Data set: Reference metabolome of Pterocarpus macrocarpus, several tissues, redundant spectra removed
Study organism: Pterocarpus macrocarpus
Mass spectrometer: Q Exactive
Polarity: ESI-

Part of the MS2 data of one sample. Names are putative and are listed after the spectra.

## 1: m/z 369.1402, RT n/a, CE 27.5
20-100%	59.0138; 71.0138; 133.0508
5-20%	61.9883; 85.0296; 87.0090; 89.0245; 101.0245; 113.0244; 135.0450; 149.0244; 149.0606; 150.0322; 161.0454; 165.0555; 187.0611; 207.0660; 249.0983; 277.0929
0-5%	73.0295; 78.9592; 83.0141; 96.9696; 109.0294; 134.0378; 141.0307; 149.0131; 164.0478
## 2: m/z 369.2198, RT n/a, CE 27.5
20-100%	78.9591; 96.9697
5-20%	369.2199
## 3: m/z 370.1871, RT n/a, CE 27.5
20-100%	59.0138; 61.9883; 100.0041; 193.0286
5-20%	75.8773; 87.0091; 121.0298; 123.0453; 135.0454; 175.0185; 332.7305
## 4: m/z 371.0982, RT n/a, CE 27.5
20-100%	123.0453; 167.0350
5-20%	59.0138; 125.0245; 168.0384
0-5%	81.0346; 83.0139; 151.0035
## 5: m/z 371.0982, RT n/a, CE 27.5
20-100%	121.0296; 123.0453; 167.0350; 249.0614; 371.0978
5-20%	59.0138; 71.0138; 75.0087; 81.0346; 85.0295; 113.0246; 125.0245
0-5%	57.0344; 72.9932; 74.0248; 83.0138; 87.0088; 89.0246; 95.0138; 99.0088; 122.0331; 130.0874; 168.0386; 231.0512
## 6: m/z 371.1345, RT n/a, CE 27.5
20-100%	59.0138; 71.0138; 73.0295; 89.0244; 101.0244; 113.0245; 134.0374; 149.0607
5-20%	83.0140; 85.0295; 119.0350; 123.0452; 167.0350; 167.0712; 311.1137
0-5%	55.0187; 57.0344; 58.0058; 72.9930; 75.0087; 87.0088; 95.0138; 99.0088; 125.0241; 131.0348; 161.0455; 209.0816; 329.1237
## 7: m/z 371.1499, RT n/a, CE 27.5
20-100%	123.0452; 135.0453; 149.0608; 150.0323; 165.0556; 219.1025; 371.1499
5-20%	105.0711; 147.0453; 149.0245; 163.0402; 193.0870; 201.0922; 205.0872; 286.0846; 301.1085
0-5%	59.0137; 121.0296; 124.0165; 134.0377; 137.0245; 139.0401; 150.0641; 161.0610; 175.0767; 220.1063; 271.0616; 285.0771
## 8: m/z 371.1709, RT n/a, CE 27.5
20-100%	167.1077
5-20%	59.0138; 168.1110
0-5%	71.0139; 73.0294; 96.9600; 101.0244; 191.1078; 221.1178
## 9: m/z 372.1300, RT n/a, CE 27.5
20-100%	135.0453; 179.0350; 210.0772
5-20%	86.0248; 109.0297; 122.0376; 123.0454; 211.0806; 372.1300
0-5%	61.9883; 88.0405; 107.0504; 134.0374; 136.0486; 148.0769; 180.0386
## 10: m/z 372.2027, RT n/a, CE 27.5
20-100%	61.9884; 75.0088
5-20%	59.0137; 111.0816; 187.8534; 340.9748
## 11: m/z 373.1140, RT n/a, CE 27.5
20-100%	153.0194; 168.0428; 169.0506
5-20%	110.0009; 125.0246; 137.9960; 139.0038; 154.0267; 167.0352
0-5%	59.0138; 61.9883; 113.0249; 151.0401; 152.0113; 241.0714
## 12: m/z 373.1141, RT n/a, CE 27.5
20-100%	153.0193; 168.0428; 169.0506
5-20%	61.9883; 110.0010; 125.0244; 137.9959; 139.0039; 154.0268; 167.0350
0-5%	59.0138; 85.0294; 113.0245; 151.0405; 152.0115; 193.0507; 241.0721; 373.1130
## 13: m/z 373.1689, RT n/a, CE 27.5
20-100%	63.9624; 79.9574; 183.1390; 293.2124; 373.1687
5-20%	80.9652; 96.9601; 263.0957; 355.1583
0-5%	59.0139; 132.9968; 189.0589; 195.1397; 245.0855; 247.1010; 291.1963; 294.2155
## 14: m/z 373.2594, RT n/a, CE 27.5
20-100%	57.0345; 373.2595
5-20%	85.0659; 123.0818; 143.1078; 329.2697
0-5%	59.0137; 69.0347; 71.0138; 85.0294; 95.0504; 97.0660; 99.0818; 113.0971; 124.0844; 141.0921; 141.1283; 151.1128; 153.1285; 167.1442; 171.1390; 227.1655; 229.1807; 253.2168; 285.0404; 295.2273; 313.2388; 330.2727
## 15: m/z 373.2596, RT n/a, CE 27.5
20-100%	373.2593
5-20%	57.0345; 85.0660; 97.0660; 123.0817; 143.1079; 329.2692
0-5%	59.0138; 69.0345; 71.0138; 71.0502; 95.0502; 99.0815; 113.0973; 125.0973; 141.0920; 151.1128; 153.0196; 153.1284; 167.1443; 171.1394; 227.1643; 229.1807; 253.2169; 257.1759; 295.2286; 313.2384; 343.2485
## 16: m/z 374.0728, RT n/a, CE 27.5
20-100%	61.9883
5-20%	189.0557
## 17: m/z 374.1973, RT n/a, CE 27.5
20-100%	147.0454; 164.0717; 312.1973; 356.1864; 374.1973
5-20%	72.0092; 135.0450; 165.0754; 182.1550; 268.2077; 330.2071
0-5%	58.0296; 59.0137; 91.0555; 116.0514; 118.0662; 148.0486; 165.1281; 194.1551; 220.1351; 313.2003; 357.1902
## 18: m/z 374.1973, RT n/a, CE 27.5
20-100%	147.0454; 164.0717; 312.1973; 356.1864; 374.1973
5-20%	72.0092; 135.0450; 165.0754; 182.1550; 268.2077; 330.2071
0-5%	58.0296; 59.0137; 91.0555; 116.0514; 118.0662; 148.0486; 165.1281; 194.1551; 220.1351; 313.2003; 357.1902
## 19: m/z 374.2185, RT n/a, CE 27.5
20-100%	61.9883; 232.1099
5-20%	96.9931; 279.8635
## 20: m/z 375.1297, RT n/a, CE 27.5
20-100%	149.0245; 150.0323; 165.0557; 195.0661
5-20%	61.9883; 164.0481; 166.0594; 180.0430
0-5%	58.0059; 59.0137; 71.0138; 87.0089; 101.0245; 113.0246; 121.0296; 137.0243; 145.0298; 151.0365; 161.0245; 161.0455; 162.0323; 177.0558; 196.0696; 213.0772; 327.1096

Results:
1 (369.1402): Ion formula C14H25O11-; adduct and structure open.
Assigned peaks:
  m/z 59.0138 C2H3O2-
  m/z 71.0138 C3H3O2-
  m/z 73.0295 C3H5O2-
  m/z 85.0296 C4H5O2-
  m/z 87.0090 C3H3O3-
  m/z 89.0245 C3H5O3-
  m/z 101.0245 C4H5O3-
  m/z 113.0244 C5H5O3-
  m/z 133.0508 C5H9O4-
  m/z 135.0450 C8H7O2-
  m/z 149.0244 C8H5O3-
  m/z 149.0606 C9H9O2-
  m/z 150.0322 C8H6O3-•
  m/z 161.0454 C6H9O5-
  m/z 165.0555 C9H9O3-
  m/z 187.0611 C8H11O5-
  m/z 207.0660 C11H11O4-
  m/z 249.0983 C10H17O7-
  m/z 277.0929 C11H17O8- (C3H8O3 lost)
2 (369.2198): Ion C20H34O4P-, likely [M-H]- of C20H35O4P; structure open.
Assigned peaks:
  m/z 78.9591 O3P-
  m/z 96.9697 H2O4P-
  m/z 369.2199 C20H34O4P- (precursor)
Ranked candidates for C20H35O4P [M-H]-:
  0.25 CC(C)=CCCC(C)=CCCC(C)=CCCC(C)=CCOP(=O)(O)O
  0.03 C=C1CCC2C(C)(C)CCCC2(C)C1CCC(C)=CCOP(=O)(O)O (in silico)
  0.72 not listed
3 (370.1871): Ion formula probably C18H28NO7-.
Assigned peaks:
  m/z 59.0138 C2H3O2-
  m/z 87.0091 C3H3O3-
  m/z 100.0041 C3H2NO3-
  m/z 121.0298 C7H5O2-
  m/z 123.0453 C7H7O2-
  m/z 135.0454 C8H7O2-
4 (371.0982): Ion C16H19O10-, likely [M-H]- of C16H20O10; structure open. Class: Organooxygen compounds.
Assigned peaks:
  m/z 59.0138 C2H3O2-
  m/z 81.0346 C5H5O-
  m/z 123.0453 C7H7O2-
  m/z 125.0245 C6H5O3-
  m/z 167.0350 C8H7O4-
5 (371.0982): Ion formula C16H19O10-; adduct and structure open.
Assigned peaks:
  m/z 59.0138 C2H3O2-
  m/z 71.0138 C3H3O2-
  m/z 75.0087 C2H3O3-
  m/z 81.0346 C5H5O-
  m/z 85.0295 C4H5O2-
  m/z 99.0088 C4H3O3-
  m/z 113.0246 C5H5O3-
  m/z 121.0296 C7H5O2-
  m/z 123.0453 C7H7O2-
  m/z 125.0245 C6H5O3-
  m/z 167.0350 C8H7O4-
  m/z 249.0614 C9H13O8-
  m/z 371.0978 C16H19O10- (precursor)
6 (371.1345): Ion C17H23O9-, likely [M-H]- of C17H24O9; structure open.
Assigned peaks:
  m/z 59.0138 C2H3O2-
  m/z 71.0138 C3H3O2-
  m/z 73.0295 C3H5O2-
  m/z 83.0140 C4H3O2-
  m/z 85.0295 C4H5O2-
  m/z 89.0244 C3H5O3-
  m/z 101.0244 C4H5O3-
  m/z 113.0245 C5H5O3-
  m/z 119.0350 C4H7O4-
  m/z 123.0452 C7H7O2-
  m/z 134.0374 C8H6O2-•
  m/z 149.0607 C9H9O2-
  m/z 167.0350 C8H7O4-
  m/z 167.0712 C9H11O3-
  m/z 311.1137 C15H19O7- (C2H4O2 lost)
7 (371.1499): Ion C21H23O6-, likely [M-H]- of C21H24O6; structure open. Class: Isoflavonoids.
Assigned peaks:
  m/z 59.0137 C2H3O2-
  m/z 105.0711 C8H9-
  m/z 121.0296 C7H5O2-
  m/z 123.0452 C7H7O2-
  m/z 135.0453 C8H7O2-
  m/z 137.0245 C7H5O3-
  m/z 139.0401 C7H7O3-
  m/z 147.0453 C9H7O2-
  m/z 149.0245 C8H5O3-
  m/z 149.0608 C9H9O2-
  m/z 150.0323 C8H6O3-•
  m/z 161.0610 C10H9O2-
  m/z 163.0402 C9H7O3-
  m/z 165.0556 C9H9O3-
  m/z 175.0767 C11H11O2-
  m/z 193.0870 C11H13O3-
  m/z 201.0922 C13H13O2-
  m/z 205.0872 C12H13O3-
  m/z 219.1025 C13H15O3-
  m/z 271.0616 C15H11O5-
  m/z 285.0771 C16H13O5- (C5H10O lost)
  m/z 286.0846 C16H14O5-•
  m/z 301.1085 C17H17O5- (C4H6O lost)
  m/z 371.1499 C21H23O6- (precursor)
8 (371.1709): Ion C18H27O8-, likely [M-H]- of C18H28O8; structure open.
Assigned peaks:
  m/z 59.0138 C2H3O2-
  m/z 71.0139 C3H3O2-
  m/z 167.1077 C10H15O2-
9 (372.1300): Ion formula C16H22NO9-; adduct and structure open.
Assigned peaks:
  m/z 86.0248 C3H4NO2-
  m/z 109.0297 C6H5O2-
  m/z 123.0454 C7H7O2-
  m/z 135.0453 C8H7O2-
  m/z 179.0350 C9H7O4-
  m/z 210.0772 C10H12NO4-
  m/z 372.1300 C16H22NO9- (precursor)
10 (372.2027): Ion formula C18H30NO7-; adduct and structure open.
Assigned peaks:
  m/z 59.0137 C2H3O2-
  m/z 75.0088 C2H3O3-
  m/z 111.0816 C7H11O-
11 (373.1140): Ion C16H21O10-, likely [M-H]- of C16H22O10; structure open.
Assigned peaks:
  m/z 125.0246 C6H5O3-
  m/z 153.0194 C7H5O4-
  m/z 167.0352 C8H7O4-
  m/z 168.0428 C8H8O4-•
  m/z 169.0506 C8H9O4-
12 (373.1141): Ion C16H21O10-, likely [M-H]- of C16H22O10; structure open.
Assigned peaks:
  m/z 59.0138 C2H3O2-
  m/z 125.0244 C6H5O3-
  m/z 153.0193 C7H5O4-
  m/z 167.0350 C8H7O4-
  m/z 168.0428 C8H8O4-•
  m/z 169.0506 C8H9O4-
  m/z 373.1130 C16H21O10- (precursor)
13 (373.1689): Ion C18H29O6S-, likely [M-H]- of C18H30O6S; structure open.
Assigned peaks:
  m/z 80.9652 HO3S-
  m/z 96.9601 HO4S-
  m/z 132.9968 C4H5O3S-
  m/z 183.1390 C11H19O2-
  m/z 245.0855 C11H17O4S-
  m/z 263.0957 C11H19O5S-
  m/z 293.2124 C18H29O3- (SO3 lost)
  m/z 373.1687 C18H29O6S- (precursor)
14 (373.2594): Ion C20H37O6-, likely [M-H]- of C20H38O6; structure open.
Assigned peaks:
  m/z 57.0345 C3H5O-
  m/z 59.0137 C2H3O2-
  m/z 69.0347 C4H5O-
  m/z 71.0138 C3H3O2-
  m/z 85.0294 C4H5O2-
  m/z 85.0659 C5H9O-
  m/z 97.0660 C6H9O-
  m/z 99.0818 C6H11O-
  m/z 113.0971 C7H13O-
  m/z 123.0818 C8H11O-
  m/z 141.0921 C8H13O2-
  m/z 141.1283 C9H17O-
  m/z 143.1078 C8H15O2-
  m/z 151.1128 C10H15O-
  m/z 153.1285 C10H17O-
  m/z 167.1442 C11H19O-
  m/z 171.1390 C10H19O2-
  m/z 227.1655 C13H23O3-
  m/z 229.1807 C13H25O3-
  m/z 313.2388 C18H33O4- (C2H4O2 lost)
  m/z 329.2697 C19H37O4- (CO2 lost)
  m/z 373.2595 C20H37O6- (precursor)
15 (373.2596): Ion C20H37O6-, likely [M-H]- of C20H38O6; structure open.
Assigned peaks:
  m/z 57.0345 C3H5O-
  m/z 59.0138 C2H3O2-
  m/z 69.0345 C4H5O-
  m/z 71.0138 C3H3O2-
  m/z 71.0502 C4H7O-
  m/z 85.0660 C5H9O-
  m/z 95.0502 C6H7O-
  m/z 97.0660 C6H9O-
  m/z 99.0815 C6H11O-
  m/z 113.0973 C7H13O-
  m/z 123.0817 C8H11O-
  m/z 125.0973 C8H13O-
  m/z 141.0920 C8H13O2-
  m/z 143.1079 C8H15O2-
  m/z 151.1128 C10H15O-
  m/z 153.0196 C7H5O4-
  m/z 153.1284 C10H17O-
  m/z 167.1443 C11H19O-
  m/z 171.1394 C10H19O2-
  m/z 229.1807 C13H25O3-
  m/z 257.1759 C14H25O4-
  m/z 295.2286 C18H31O3- (C2H6O3 lost)
  m/z 313.2384 C18H33O4- (C2H4O2 lost)
  m/z 373.2593 C20H37O6- (precursor)
16 (374.0728): Level 4: C14H16NO11-.
Assigned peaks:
  m/z 189.0557 C11H9O3-
17 (374.1973): Ion C21H28NO5-, likely [M-H]- of C21H29NO5; structure open.
Assigned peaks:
  m/z 58.0296 C2H4NO-
  m/z 72.0092 C2H2NO2-
  m/z 91.0555 C7H7-
  m/z 118.0662 C8H8N-
  m/z 135.0450 C8H7O2-
  m/z 147.0454 C9H7O2-
  m/z 164.0717 C9H10NO2-
  m/z 182.1550 C11H20NO-
  m/z 268.2077 C19H26N-
  m/z 312.1973 C20H26NO2- (CH2O3 lost)
  m/z 374.1973 C21H28NO5- (precursor)
18 (374.1973): Ion C21H28NO5-, likely [M-H]- of C21H29NO5; structure open. Class: Carboxylic acids and derivatives.
Assigned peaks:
  m/z 58.0296 C2H4NO-
  m/z 72.0092 C2H2NO2-
  m/z 91.0555 C7H7-
  m/z 118.0662 C8H8N-
  m/z 135.0450 C8H7O2-
  m/z 147.0454 C9H7O2-
  m/z 164.0717 C9H10NO2-
  m/z 182.1550 C11H20NO-
  m/z 268.2077 C19H26N-
  m/z 312.1973 C20H26NO2- (CH2O3 lost)
  m/z 374.1973 C21H28NO5- (precursor)
19 (374.2185): Ion formula C18H32NO7-; adduct and structure open.
Assigned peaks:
  m/z 96.9931 C4HO3-
20 (375.1297): Ion C16H23O10-, likely [M-H]- of C16H24O10; structure open. Class: Organooxygen compounds.
Assigned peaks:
  m/z 59.0137 C2H3O2-
  m/z 71.0138 C3H3O2-
  m/z 87.0089 C3H3O3-
  m/z 149.0245 C8H5O3-
  m/z 150.0323 C8H6O3-•
  m/z 161.0455 C6H9O5-
  m/z 164.0481 C9H8O3-•
  m/z 165.0557 C9H9O3-
  m/z 195.0661 C10H11O4-
  m/z 327.1096 C15H19O8- (CH4O2 lost)
Ranked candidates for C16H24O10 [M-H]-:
  0.20 Guaiacylglycerol 2-glucoside, COc1cc(C(O)C(CO)OC2OC(CO)C(O)C(O)C2O)ccc1O
  0.05 COc1cc(C(CO)C(O)OC2OC(CO)C(O)C(O)C2O)ccc1O
  0.04 COc1cc(C(O)C(O)CO)ccc1OC1OC(CO)C(O)C(O)C1O
  0.71 not listed
